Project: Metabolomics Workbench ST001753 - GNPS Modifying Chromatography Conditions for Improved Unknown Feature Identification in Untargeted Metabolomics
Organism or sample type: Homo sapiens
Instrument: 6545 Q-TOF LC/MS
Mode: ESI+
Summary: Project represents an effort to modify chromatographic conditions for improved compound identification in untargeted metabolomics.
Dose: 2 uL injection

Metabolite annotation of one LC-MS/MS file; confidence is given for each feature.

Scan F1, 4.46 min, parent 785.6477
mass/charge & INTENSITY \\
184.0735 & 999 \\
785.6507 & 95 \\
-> [M+H]+ of SM 40:2;O2, C45H89N2O6P.
Assigned peaks: 785.6507 = C45H90N2O6P+ precursor; 184.0735 = C5H15NO4P+

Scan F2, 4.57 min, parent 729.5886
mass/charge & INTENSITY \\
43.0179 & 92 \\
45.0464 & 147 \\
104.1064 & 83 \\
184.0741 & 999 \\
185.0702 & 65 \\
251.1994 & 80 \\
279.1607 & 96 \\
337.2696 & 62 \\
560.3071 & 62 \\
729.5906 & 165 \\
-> Fragments are those of a sphingomyelin. Mass fits SM 36:2;O2, C41H81N2O6P, as [M+H]+.
Assigned peaks: 729.5906 = C41H82N2O6P+ precursor; 251.1994 = C16H27O2+; 185.0702 = C11H9N2O+; 104.1064 = C5H14NO+; 43.0179 = C2H3O+

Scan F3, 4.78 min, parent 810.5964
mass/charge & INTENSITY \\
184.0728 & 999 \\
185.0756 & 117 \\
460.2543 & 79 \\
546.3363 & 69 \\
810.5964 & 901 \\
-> PC 38:4, C46H84NO8P, [M+H]+; phosphatidylcholine by its class-specific fragments.
Assigned peaks: 810.5964 = C46H85NO8P+ precursor; 184.0728 = C5H15NO4P+

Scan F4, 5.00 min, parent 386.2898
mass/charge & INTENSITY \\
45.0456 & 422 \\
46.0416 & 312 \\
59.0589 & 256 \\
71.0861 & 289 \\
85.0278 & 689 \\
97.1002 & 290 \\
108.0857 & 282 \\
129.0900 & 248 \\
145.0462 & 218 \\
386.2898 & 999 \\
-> Level 3: CAR 14:1;O | C21H39NO5 | [M+H]+.
Assigned peaks: 386.2898 = C21H40NO5+ precursor; 129.0900 = C7H13O2+; 97.1002 = C7H13+; 85.0278 = C4H5O2+; 71.0861 = C5H11+

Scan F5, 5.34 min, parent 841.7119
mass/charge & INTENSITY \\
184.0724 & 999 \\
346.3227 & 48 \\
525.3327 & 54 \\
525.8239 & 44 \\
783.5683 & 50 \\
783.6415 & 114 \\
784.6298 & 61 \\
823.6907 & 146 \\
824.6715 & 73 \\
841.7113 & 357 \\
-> sphingomyelin; SM 44:2;O2; C49H97N2O6P; [M+H]+.
Assigned peaks: 841.7113 = C49H98N2O6P+ precursor; 783.6415 = C45H88N2O6P+ (loss of C4H10); 184.0724 = C5H15NO4P+

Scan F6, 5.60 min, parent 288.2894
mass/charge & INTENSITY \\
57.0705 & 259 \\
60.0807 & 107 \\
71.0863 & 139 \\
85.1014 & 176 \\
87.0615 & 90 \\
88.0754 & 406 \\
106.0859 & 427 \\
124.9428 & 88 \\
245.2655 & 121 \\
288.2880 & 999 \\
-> Ion formula C17H38NO2+; adduct and structure open.
Assigned peaks: 288.2880 = C17H38NO2+ precursor; 85.1014 = C6H13+; 71.0863 = C5H11+; 57.0705 = C4H9+

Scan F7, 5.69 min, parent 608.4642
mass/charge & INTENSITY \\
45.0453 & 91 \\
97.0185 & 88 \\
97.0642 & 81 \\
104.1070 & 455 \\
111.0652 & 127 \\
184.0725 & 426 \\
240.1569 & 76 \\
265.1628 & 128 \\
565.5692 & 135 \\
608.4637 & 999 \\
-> lysophosphatidylcholine; LPC 24:0; C32H66NO7P; [M+H]+.
Assigned peaks: 608.4637 = C32H67NO7P+ precursor; 184.0725 = C5H15NO4P+; 104.1070 = C5H14NO+; 97.0642 = C6H9O+

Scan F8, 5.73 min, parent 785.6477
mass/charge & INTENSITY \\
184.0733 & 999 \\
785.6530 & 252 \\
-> [M+H]+ of SM 40:2;O2, C45H89N2O6P.
Assigned peaks: 785.6530 = C45H90N2O6P+ precursor; 184.0733 = C5H15NO4P+

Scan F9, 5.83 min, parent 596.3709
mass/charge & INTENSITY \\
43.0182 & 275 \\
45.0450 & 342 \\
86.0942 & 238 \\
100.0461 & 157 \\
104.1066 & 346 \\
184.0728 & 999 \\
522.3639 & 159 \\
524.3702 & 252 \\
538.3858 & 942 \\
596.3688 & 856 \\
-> LPC 24:6, C32H54NO7P, [M+H]+; lysophosphatidylcholine by its class-specific fragments.
Assigned peaks: 596.3688 = C32H55NO7P+ precursor; 184.0728 = C5H15NO4P+; 104.1066 = C5H14NO+; 43.0182 = C2H3O+

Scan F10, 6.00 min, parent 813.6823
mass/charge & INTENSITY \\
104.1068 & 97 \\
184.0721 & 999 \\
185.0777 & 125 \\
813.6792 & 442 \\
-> [M+H]+ of SM 42:2;O2, C47H93N2O6P (rule-based lipid annotation).
Assigned peaks: 813.6792 = C47H94N2O6P+ precursor; 184.0721 = C5H15NO4P+; 104.1068 = C5H14NO+

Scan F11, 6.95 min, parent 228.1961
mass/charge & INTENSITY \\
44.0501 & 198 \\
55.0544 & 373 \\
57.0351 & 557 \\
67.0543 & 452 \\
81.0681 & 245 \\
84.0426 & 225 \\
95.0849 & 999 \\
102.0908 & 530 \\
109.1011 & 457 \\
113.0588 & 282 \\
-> Ion formula C13H26NO2+; adduct and structure open.
Assigned peaks: 113.0588 = C6H9O2+; 109.1011 = C8H13+; 102.0908 = C5H12NO+; 95.0849 = C7H11+; 67.0543 = C5H7+; 55.0544 = C4H7+; 44.0501 = C2H6N+
